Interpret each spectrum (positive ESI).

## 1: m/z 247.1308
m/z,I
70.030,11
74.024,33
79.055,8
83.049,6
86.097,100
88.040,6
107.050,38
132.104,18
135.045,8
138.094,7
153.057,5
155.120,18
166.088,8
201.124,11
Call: Likely formula C10H18N2O5 ([M+H]+, ion C10H19N2O5+). (p = 0.95). RT 0.6 min.
Peak assignments: 70.030 = C3H4NO+ (loss of C7H15NO4) | 74.024 = C2H4NO2+ (loss of C8H15NO3) | 79.055 = C6H7+ (loss of C4H12N2O5) | 86.097 = C5H12N+ (loss of C5H7NO5) | 88.040 = C3H6NO2+ (loss of C7H13NO3) | 107.050 = C7H7O+ (loss of C3H12N2O4) | 132.104 = C6H14NO2+ (loss of C4H5NO3) | 135.045 = C8H7O2+ (loss of C2H12N2O3) | 166.088 = C9H12NO2+ (loss of CH7NO3) | 201.124 = C9H17N2O3+ (loss of CH2O2)
Candidates for C10H18N2O5 [M+H]+, with the chance of each: beta-Aspartylleucine, CC(C)CC(NC(=O)CC(N)C(=O)O)C(=O)O 45% | other 55%

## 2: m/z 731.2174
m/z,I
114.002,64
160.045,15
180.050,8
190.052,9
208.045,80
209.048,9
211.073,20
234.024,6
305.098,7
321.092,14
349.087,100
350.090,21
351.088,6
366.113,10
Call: Composition C32H39N6O10S2+; not identified further. Class: Peptidomimetics. (p = 1.00). RT 0.6 min.
Peak assignments: 114.002 = C4H4NOS+ | 160.045 = C6H10NO2S+ | 180.050 = C9H10NOS+ | 190.052 = C10H8NO3+ | 208.045 = C10H10NO2S+ | 211.073 = C9H11N2O4+
Candidates, with the chance of each: Amoxicillin, CC1(C)SC2C(NC(=O)C(N)c3ccc(O)cc3)C(=O)N2C1C(=O)O as [2M+H]+ 30% | CC1(C)SC(C(NC(=O)C(N)c2ccc(O)cc2)C(=O)NC(C(=O)NC2C(=O)N3C2SC(C)(C)C3C(=O)O)c2ccc(O)cc2)NC1C(=O)O as [M+H]+ 5% | other 65%

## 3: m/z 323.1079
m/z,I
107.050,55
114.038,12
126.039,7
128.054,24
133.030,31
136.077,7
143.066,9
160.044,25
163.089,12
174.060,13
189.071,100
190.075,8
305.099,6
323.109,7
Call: Likely formula C15H18N2O4S ([M+H]+, ion C15H19N2O4S+). (p = 0.97). RT 0.7 min.
Peak assignments: 107.050 = C7H7O+ | 114.038 = C5H8NS+ | 126.039 = C6H8NS+ (loss of C9H11NO4) | 128.054 = C6H10NS+ (loss of C9H9NO4) | 133.030 = C8H5O2+ (loss of C7H14N2O2S) | 136.077 = C8H10NO+ (loss of C7H9NO3S) | 143.066 = C6H11N2S+ (loss of C9H8O4) | 160.044 = C6H10NO2S+ (loss of C9H9NO2) | 163.089 = C9H11N2O+ (loss of C6H8O3S) | 174.060 = C7H12NO2S+ (loss of C8H7NO2) | 189.071 = C7H13N2O2S+ (loss of C8H6O2) | 305.099 = C15H17N2O3S+ (loss of H2O) | 323.109 = C15H19N2O4S+ (precursor)

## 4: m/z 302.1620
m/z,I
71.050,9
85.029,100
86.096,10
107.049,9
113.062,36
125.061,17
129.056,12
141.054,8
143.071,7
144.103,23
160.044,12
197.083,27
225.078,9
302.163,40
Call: CAR 7:2;O2, C14H23NO6, [M+H]+; acylcarnitine by its class-specific fragments. RT 0.7 min.
Peak assignments: 71.050 = C4H7O+ | 85.029 = C4H5O2+ | 86.096 = C5H12N+ | 107.049 = C7H7O+ (loss of C7H17NO5) | 113.062 = C6H9O2+ (loss of C8H15NO4) | 125.061 = C7H9O2+ (loss of C7H15NO4) | 129.056 = C6H9O3+ (loss of C8H15NO3) | 143.071 = C7H11O3+ (loss of C7H13NO3) | 144.103 = C7H14NO2+ (loss of C7H10O4) | 197.083 = C10H13O4+ (loss of C4H11NO2) | 225.078 = C11H13O5+ (loss of C3H11NO) | 302.163 = C14H24NO6+ (precursor)

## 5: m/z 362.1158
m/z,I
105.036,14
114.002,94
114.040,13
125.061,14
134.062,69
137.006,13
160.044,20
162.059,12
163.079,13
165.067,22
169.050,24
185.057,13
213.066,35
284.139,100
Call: No confident match or formula. RT 0.7 min.

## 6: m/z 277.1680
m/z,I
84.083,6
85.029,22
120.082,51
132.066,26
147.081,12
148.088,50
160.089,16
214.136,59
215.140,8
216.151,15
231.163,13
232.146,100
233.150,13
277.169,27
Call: Likely formula C14H20N4O2 ([M+H]+, ion C14H21N4O2+). Class: Carboxylic acids and derivatives. (p = 0.95). RT 0.7 min.
Peak assignments: 84.083 = C5H10N+ (loss of C9H11N3O2) | 85.029 = C4H5O2+ (loss of C10H16N4) | 120.082 = C8H10N+ (loss of C6H11N3O2) | 147.081 = C10H11O+ (loss of C4H10N4O) | 148.088 = C8H10N3+ (loss of C6H11NO2) | 214.136 = C13H16N3+ (loss of CH5NO2) | 216.151 = C13H18N3+ (loss of CH3NO2) | 231.163 = C13H19N4+ (loss of CH2O2) | 232.146 = C13H18N3O+ (loss of CH3NO) | 277.169 = C14H21N4O2+ (precursor)

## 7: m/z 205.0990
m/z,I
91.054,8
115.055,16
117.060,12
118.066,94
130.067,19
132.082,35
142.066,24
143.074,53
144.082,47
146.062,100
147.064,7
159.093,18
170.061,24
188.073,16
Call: Level 2: Tryptophan | C11H12N2O2 | [M+H]+ | NC(Cc1c[nH]c2ccccc12)C(=O)O. (Organoheterocyclic compounds / Indoles and derivatives). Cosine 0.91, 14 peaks. RT 0.7 min.
Peak assignments: 91.054 = C7H7+ (loss of C4H6N2O2) | 115.055 = C9H7+ (loss of C2H6N2O2) | 118.066 = C8H8N+ from *c1c[nH]c2ccccc12 | 130.067 = C9H8N+ indolylmethyl (quinolinium) | 132.082 = C9H10N+ from *Cc1c[nH]c2ccccc12 | 142.066 = C10H8N+ (loss of CH5NO2) | 143.074 = C10H9N+• | 144.082 = C10H10N+ (loss of CH3NO2) | 146.062 = C9H8NO+ (loss of C2H5NO) | 159.093 = C10H11N2+ tryptophan immonium | 170.061 = C11H8NO+ (loss of H2O + NH3) | 188.073 = C11H10NO2+ (loss of NH3)

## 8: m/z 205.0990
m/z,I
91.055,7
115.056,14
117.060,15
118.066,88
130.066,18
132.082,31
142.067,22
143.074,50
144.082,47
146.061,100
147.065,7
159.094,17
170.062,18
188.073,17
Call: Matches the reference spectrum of Tryptophan. Formula C11H12N2O2, ion [M+H]+, structure NC(Cc1c[nH]c2ccccc12)C(=O)O. Belongs to Organoheterocyclic compounds > Indoles and derivatives. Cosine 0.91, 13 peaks. RT 0.8 min.
Peak assignments: 91.055 = C7H7+ (loss of C4H6N2O2) | 115.056 = C9H7+ (loss of C2H6N2O2) | 118.066 = C8H8N+ from *c1c[nH]c2ccccc12 | 130.066 = C9H8N+ indolylmethyl (quinolinium) | 132.082 = C9H10N+ from *Cc1c[nH]c2ccccc12 | 142.067 = C10H8N+ (loss of CH5NO2) | 143.074 = C10H9N+• | 144.082 = C10H10N+ (loss of CH3NO2) | 146.061 = C9H8NO+ (loss of C2H5NO) | 159.094 = C10H11N2+ tryptophan immonium | 170.062 = C11H8NO+ (loss of H2O + NH3) | 188.073 = C11H10NO2+ (loss of NH3)

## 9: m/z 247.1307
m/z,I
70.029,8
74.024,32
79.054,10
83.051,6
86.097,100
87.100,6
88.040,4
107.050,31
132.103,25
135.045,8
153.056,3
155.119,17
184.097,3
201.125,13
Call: Likely formula C10H18N2O5 ([M+H]+, ion C10H19N2O5+). (p = 0.96). RT 0.8 min.
Peak assignments: 70.029 = C3H4NO+ (loss of C7H15NO4) | 74.024 = C2H4NO2+ (loss of C8H15NO3) | 79.054 = C6H7+ (loss of C4H12N2O5) | 83.051 = C5H7O+ (loss of C5H12N2O4) | 86.097 = C5H12N+ (loss of C5H7NO5) | 107.050 = C7H7O+ (loss of C3H12N2O4) | 132.103 = C6H14NO2+ (loss of C4H5NO3) | 135.045 = C8H7O2+ (loss of C2H12N2O3) | 155.119 = C8H15N2O+ (loss of C2H4O4) | 201.125 = C9H17N2O3+ (loss of CH2O2)
Candidates for C10H18N2O5 [M+H]+, with the chance of each: beta-Aspartylleucine, CC(C)CC(NC(=O)CC(N)C(=O)O)C(=O)O 45% | other 55%

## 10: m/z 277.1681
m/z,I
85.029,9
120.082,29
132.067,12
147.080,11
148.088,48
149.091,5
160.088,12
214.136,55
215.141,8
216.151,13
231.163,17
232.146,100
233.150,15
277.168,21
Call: Likely formula C14H20N4O2 ([M+H]+, ion C14H21N4O2+). Class: Carboxylic acids and derivatives. (p = 0.96). RT 0.8 min.
Peak assignments: 85.029 = C4H5O2+ (loss of C10H16N4) | 120.082 = C8H10N+ (loss of C6H11N3O2) | 147.080 = C8H9N3+• | 148.088 = C8H10N3+ (loss of C6H11NO2) | 160.088 = C9H10N3+ (loss of C5H11NO2) | 214.136 = C13H16N3+ (loss of CH5NO2) | 216.151 = C13H18N3+ (loss of CH3NO2) | 231.163 = C13H19N4+ (loss of CH2O2) | 232.146 = C13H18N3O+ (loss of CH3NO) | 277.168 = C14H21N4O2+ (precursor)

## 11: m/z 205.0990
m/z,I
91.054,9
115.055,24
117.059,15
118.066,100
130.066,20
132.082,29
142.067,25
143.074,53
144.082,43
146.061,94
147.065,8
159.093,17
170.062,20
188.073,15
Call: Level 2: Tryptophan | C11H12N2O2 | [M+H]+ | NC(Cc1c[nH]c2ccccc12)C(=O)O. (Organoheterocyclic compounds / Indoles and derivatives). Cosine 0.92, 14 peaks. RT 0.9 min.
Peak assignments: 91.054 = C7H7+ (loss of C4H6N2O2) | 115.055 = C9H7+ (loss of C2H6N2O2) | 117.059 = C8H7N+• | 118.066 = C8H8N+ from *c1c[nH]c2ccccc12 | 130.066 = C9H8N+ indolylmethyl (quinolinium) | 132.082 = C9H10N+ from *Cc1c[nH]c2ccccc12 | 142.067 = C10H8N+ (loss of CH5NO2) | 143.074 = C10H9N+• | 144.082 = C10H10N+ (loss of CH3NO2) | 146.061 = C9H8NO+ (loss of C2H5NO) | 159.093 = C10H11N2+ tryptophan immonium | 170.062 = C11H8NO+ (loss of H2O + NH3) | 188.073 = C11H10NO2+ (loss of NH3)

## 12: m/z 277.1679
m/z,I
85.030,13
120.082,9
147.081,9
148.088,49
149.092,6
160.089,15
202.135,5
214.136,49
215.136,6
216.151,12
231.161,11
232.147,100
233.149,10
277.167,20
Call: Likely formula C14H20N4O2 ([M+H]+, ion C14H21N4O2+). Class: Carboxylic acids and derivatives. (p = 0.96). RT 0.9 min.
Peak assignments: 85.030 = C4H5O2+ (loss of C10H16N4) | 120.082 = C8H10N+ (loss of C6H11N3O2) | 147.081 = C10H11O+ (loss of C4H10N4O) | 148.088 = C8H10N3+ (loss of C6H11NO2) | 160.089 = C9H10N3+ (loss of C5H11NO2) | 202.135 = C12H16N3+ (loss of C2H5NO2) | 214.136 = C13H16N3+ (loss of CH5NO2) | 216.151 = C13H18N3+ (loss of CH3NO2) | 231.161 = C13H19N4+ (loss of CH2O2) | 232.147 = C13H18N3O+ (loss of CH3NO) | 277.167 = C14H21N4O2+ (precursor)

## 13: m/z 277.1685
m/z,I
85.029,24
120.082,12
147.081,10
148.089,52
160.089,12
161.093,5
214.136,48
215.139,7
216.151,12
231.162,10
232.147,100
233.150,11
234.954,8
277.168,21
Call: Likely formula C14H20N4O2 ([M+H]+, ion C14H21N4O2+). Class: Carboxylic acids and derivatives. (p = 0.96). RT 0.9 min.
Peak assignments: 85.029 = C4H5O2+ (loss of C10H16N4) | 120.082 = C8H10N+ (loss of C6H11N3O2) | 147.081 = C10H11O+ (loss of C4H10N4O) | 148.089 = C8H10N3+ (loss of C6H11NO2) | 214.136 = C13H16N3+ (loss of CH5NO2) | 216.151 = C13H18N3+ (loss of CH3NO2) | 231.162 = C13H19N4+ (loss of CH2O2) | 232.147 = C13H18N3O+ (loss of CH3NO) | 277.168 = C14H21N4O2+ (precursor)

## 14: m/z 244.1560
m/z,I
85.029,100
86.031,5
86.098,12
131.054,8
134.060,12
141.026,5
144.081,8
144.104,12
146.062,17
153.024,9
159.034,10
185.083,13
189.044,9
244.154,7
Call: Level 3: CAR 5:1 | C12H21NO4 | [M+H]+. The chain is known only by its carbons and double bonds. RT 1.0 min.
Peak assignments: 85.029 = C4H5O2+ (loss of C8H17NO2) | 86.098 = C5H12N+ (loss of C7H10O4) | 144.104 = C7H14NO2+ (loss of C5H8O2) | 146.062 = C9H8NO+ (loss of C3H14O3) | 185.083 = C9H13O4+ (loss of C3H9N) | 244.154 = C12H22NO4+ (precursor)

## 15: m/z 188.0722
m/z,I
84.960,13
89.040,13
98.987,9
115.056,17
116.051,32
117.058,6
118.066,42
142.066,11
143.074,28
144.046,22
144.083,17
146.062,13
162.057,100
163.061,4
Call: Composition C11H10NO2+; not identified further. (p = 1.00). RT 1.0 min.
Peak assignments: 89.040 = C7H5+ (loss of C4H5NO2) | 115.056 = C9H7+ (loss of C2H3NO2) | 116.051 = C8H6N+ (loss of C3H4O2) | 118.066 = C8H8N+ (loss of C3H2O2) | 142.066 = C10H8N+ (loss of CH2O2) | 143.074 = C10H9N+• | 144.046 = C9H6NO+ (loss of C2H4O) | 144.083 = C10H10N+ (loss of CO2) | 146.062 = C9H8NO+ (loss of C2H2O) | 162.057 = C9H8NO2+ (loss of C2H2)

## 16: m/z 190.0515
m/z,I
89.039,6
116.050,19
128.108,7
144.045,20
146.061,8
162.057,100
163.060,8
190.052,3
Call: Level 3: C10H7NO3 | [M+H]+ | Kynurenic acid or isomer | O=C(O)c1cc(=O)c2ccccc2[nH]1 Ambiguous: 1-oxo-1,2-dihydroisoquinoline-3-carboxylic acid (O=C(O)c1cc2ccccc2c(=O)[nH]1) fits too. Compound class: Organoheterocyclic compounds > Quinolines and derivatives. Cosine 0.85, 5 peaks. RT 1.1 min.
Peak assignments: 89.039 = C7H5+ (loss of C3H3NO3) | 116.050 = C8H6N+ (loss of C2H2O3) | 144.045 = C9H6NO+ (loss of CH2O2) | 162.057 = C9H8NO2+ (loss of CO) | 190.052 = C10H8NO3+ (precursor)

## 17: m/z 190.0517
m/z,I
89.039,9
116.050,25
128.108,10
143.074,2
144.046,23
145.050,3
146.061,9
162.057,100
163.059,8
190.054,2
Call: [M+H]+ of Kynurenic acid (C10H7NO3); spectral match. OC(=O)c1cc(=O)c2ccccc2[nH]1 Could also be 1-oxo-1,2-dihydroisoquinoline-3-carboxylic acid (O=C(O)c1cc2ccccc2c(=O)[nH]1). Compound class: Organoheterocyclic compounds / Quinolines and derivatives. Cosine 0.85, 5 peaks. RT 1.1 min.
Peak assignments: 89.039 = C7H5+ (loss of C3H3NO3) | 116.050 = C8H6N+ (loss of C2H2O3) | 144.046 = C9H6NO+ (loss of CH2O2) | 162.057 = C9H8NO2+ (loss of CO)

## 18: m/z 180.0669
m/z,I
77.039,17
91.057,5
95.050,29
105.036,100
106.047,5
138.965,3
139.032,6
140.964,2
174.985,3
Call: Composition C9H10NO3+; not identified further. Class: Benzene and substituted derivatives. (p = 1.00). RT 1.3 min.
Peak assignments: 77.039 = C6H5+ (loss of C3H5NO3) | 95.050 = C6H7O+ (loss of C3H3NO2) | 105.036 = C7H5O+ (loss of C2H5NO2)

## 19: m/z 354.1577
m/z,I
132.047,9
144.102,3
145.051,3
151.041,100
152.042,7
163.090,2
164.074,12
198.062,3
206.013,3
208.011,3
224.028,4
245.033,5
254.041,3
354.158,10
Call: No annotation. RT 1.3 min.

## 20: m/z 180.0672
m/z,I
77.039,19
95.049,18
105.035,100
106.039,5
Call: Composition C9H10NO3+; not identified further. Class: Benzene and substituted derivatives. (p = 1.00). RT 1.5 min.
Peak assignments: 77.039 = C6H5+ (loss of C3H5NO3) | 95.049 = C6H7O+ (loss of C3H3NO2) | 105.035 = C7H5O+ (loss of C2H5NO2)

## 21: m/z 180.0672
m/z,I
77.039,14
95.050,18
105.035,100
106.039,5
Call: Composition C9H10NO3+; not identified further. Class: Benzene and substituted derivatives. (p = 1.00). RT 1.5 min.
Peak assignments: 77.039 = C6H5+ (loss of C3H5NO3) | 95.050 = C6H7O+ (loss of C3H3NO2) | 105.035 = C7H5O+ (loss of C2H5NO2)

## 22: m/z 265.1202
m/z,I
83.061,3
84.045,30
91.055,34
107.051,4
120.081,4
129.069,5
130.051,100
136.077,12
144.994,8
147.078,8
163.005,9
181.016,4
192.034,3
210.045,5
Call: [M+H]+ of C13H16N2O4. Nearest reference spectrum Phenylacetylglutamine, N=C(O)CCC(N=C(O)Cc1ccccc1)C(=O)O; the fit is partial, so an isomer is as likely. Class: Carboxylic acids and derivatives. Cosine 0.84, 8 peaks. RT 1.5 min.
Peak assignments: 83.061 = C4H7N2+ (loss of C9H10O4) | 84.045 = C4H6NO+ (loss of C9H11NO3) | 91.055 = C7H7+ (loss of C6H10N2O4) | 130.051 = C5H8NO3+ (loss of C8H9NO) | 136.077 = C8H10NO+ (loss of C5H7NO3) | 147.078 = C5H11N2O3+ (loss of C8H6O)

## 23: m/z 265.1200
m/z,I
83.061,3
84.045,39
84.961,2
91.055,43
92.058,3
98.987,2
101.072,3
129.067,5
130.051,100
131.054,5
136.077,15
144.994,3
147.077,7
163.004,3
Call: Neutral formula C13H16N2O4 ([M+H]+); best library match Phenylacetylglutamine, SMILES N=C(O)CCC(N=C(O)Cc1ccccc1)C(=O)O. Belongs to Carboxylic acids and derivatives. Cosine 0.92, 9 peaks. RT 1.5 min.
Peak assignments: 83.061 = C4H7N2+ (loss of C9H10O4) | 84.045 = C4H6NO+ (loss of C9H11NO3) | 91.055 = C7H7+ benzyl/tropylium | 101.072 = C4H9N2O+ (loss of C9H8O3) | 129.067 = C5H9N2O2+ (loss of C8H8O2) | 130.051 = C5H8NO3+ from *C(CCC(=N)O)C(=O)O | 136.077 = C8H10NO+ from *N=C(O)Cc1ccccc1 | 147.077 = C5H11N2O3+ (loss of C8H6O)

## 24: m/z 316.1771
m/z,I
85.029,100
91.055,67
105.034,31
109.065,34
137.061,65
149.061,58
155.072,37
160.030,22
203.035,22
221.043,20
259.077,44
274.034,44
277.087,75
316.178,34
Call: Level 3: CAR 8:2;O2 | C15H25NO6 | [M+H]+. RT 1.6 min.
Peak assignments: 85.029 = C4H5O2+ | 91.055 = C7H7+ | 105.034 = C7H5O+ | 109.065 = C7H9O+ | 137.061 = C8H9O2+ (loss of C7H17NO4) | 149.061 = C9H9O2+ (loss of C6H17NO4) | 155.072 = C8H11O3+ (loss of C7H15NO3) | 316.178 = C15H26NO6+ (precursor)

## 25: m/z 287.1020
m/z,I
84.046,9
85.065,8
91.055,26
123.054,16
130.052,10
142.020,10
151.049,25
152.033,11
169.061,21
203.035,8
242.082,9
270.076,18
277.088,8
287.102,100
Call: C13H16N2O4, seen as [M+Na]+; assigned to Phenylacetylglutamine, NC(=O)CCC(NC(=O)Cc1ccccc1)C(=O)O. Class: Carboxylic acids and derivatives. (p = 0.92). RT 1.6 min.
Peak assignments: 84.046 = C4H6NO+ | 85.065 = C5H9O+ | 91.055 = C7H7+ benzyl/tropylium | 123.054 = C4H8N2NaO+ (loss of C9H8O3) | 130.052 = C5H8NO3+ from *C(CCC(N)=O)C(=O)O | 151.049 = C5H8N2NaO2+ (loss of C8H8O2) | 152.033 = C5H7NNaO3+ (loss of C8H9NO) | 169.061 = C5H10N2NaO3+ (loss of C8H6O) | 203.035 = C11H7O4+ (loss of C2H9N2Na) | 242.082 = C12H13NNaO3+ (loss of CH3NO) | 270.076 = C13H13NNaO4+ (loss of NH3) | 287.102 = C13H16N2NaO4+ (precursor)
Candidates for C13H16N2O4 [M+Na]+, with the chance of each: Phenylacetylglutamine, NC(=O)CCC(NC(=O)Cc1ccccc1)C(=O)O 92% | other 8%

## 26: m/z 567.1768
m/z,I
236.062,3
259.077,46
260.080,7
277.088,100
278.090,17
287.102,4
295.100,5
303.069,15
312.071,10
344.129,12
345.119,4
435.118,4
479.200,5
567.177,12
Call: No annotation. RT 1.6 min.

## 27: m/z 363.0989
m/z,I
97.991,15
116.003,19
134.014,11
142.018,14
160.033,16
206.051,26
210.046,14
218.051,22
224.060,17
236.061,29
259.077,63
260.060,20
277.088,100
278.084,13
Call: No annotation. RT 1.6 min.

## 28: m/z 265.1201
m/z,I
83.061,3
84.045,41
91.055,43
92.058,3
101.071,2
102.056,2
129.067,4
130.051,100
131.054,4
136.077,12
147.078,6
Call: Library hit: Phenylacetylglutamine; C13H16N2O4; [M+H]+; N=C(O)CCC(N=C(O)Cc1ccccc1)C(=O)O. Compound class: Carboxylic acids and derivatives. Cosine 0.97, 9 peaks. RT 1.7 min.
Peak assignments: 83.061 = C4H7N2+ (loss of C9H10O4) | 84.045 = C4H6NO+ (loss of C9H11NO3) | 91.055 = C7H7+ benzyl/tropylium | 101.071 = C4H9N2O+ (loss of C9H8O3) | 102.056 = C4H8NO2+ (loss of C9H9NO2) | 129.067 = C5H9N2O2+ (loss of C8H8O2) | 130.051 = C5H8NO3+ from *C(CCC(=N)O)C(=O)O | 136.077 = C8H10NO+ from *N=C(O)Cc1ccccc1 | 147.078 = C5H11N2O3+ (loss of C8H6O)

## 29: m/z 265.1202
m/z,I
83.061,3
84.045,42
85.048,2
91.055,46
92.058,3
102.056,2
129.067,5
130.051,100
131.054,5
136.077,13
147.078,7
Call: Level 2: Phenylacetylglutamine | C13H16N2O4 | [M+H]+ | N=C(O)CCC(N=C(O)Cc1ccccc1)C(=O)O Isomers are not excluded. Compound class: Organic acids and derivatives > Carboxylic acids and derivatives. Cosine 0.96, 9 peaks. RT 1.7 min.
Peak assignments: 83.061 = C4H7N2+ (loss of C9H10O4) | 84.045 = C4H6NO+ (loss of C9H11NO3) | 91.055 = C7H7+ benzyl/tropylium | 102.056 = C4H8NO2+ (loss of C9H9NO2) | 129.067 = C5H9N2O2+ (loss of C8H8O2) | 130.051 = C5H8NO3+ from *C(CCC(=N)O)C(=O)O | 136.077 = C8H10NO+ from *N=C(O)Cc1ccccc1 | 147.078 = C5H11N2O3+ (loss of C8H6O)

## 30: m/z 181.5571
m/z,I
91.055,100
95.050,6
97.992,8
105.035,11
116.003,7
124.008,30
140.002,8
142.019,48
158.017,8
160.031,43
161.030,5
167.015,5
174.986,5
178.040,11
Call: No confident match or formula. RT 1.7 min.

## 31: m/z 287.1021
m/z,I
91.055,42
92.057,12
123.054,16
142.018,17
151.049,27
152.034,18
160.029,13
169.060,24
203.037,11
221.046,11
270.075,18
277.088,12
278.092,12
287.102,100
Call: C13H16N2O4, seen as [M+Na]+; assigned to Phenylacetylglutamine, NC(=O)CCC(NC(=O)Cc1ccccc1)C(=O)O. Class: Carboxylic acids and derivatives. (p = 0.93). RT 1.8 min.
Peak assignments: 91.055 = C7H7+ benzyl/tropylium | 123.054 = C4H8N2NaO+ (loss of C9H8O3) | 151.049 = C5H8N2NaO2+ (loss of C8H8O2) | 152.034 = C5H7NNaO3+ (loss of C8H9NO) | 169.060 = C5H10N2NaO3+ (loss of C8H6O) | 203.037 = C11H7O4+ (loss of C2H9N2Na) | 270.075 = C13H13NNaO4+ (loss of NH3) | 287.102 = C13H16N2NaO4+ (precursor)
Candidates for C13H16N2O4 [M+Na]+, with the chance of each: Phenylacetylglutamine, NC(=O)CCC(NC(=O)Cc1ccccc1)C(=O)O 93% | other 7%

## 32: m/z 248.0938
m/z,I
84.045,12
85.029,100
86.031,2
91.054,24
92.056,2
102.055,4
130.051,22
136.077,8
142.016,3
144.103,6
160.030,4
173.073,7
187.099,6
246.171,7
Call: Likely formula C13H13NO4 ([M+H]+, ion C13H14NO4+). (p = 0.74). RT 1.8 min.
Peak assignments: 84.045 = C4H6NO+ (loss of C9H8O3) | 85.029 = C4H5O2+ (loss of C9H9NO2) | 91.054 = C7H7+ (loss of C6H7NO4) | 130.051 = C5H8NO3+ (loss of C8H6O) | 136.077 = C8H10NO+ (loss of C5H4O3)

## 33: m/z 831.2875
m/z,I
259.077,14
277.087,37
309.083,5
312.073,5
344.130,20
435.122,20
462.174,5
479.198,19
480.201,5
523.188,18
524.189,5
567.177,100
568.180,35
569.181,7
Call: Unknown. RT 1.8 min.

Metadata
Species: Homo sapiens
Mass spectrometer: impact
Study design: Untargeted LC-MS/MS metabolomics of human urine and stool samples from people with type 1 diabetes and non-diabetic controls, with normal or overweight status. The design supports comparing disease groups and body-weight groups.
Method: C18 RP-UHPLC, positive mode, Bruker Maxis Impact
Material: Urine
Clinical group: type 1 diabetes
Project: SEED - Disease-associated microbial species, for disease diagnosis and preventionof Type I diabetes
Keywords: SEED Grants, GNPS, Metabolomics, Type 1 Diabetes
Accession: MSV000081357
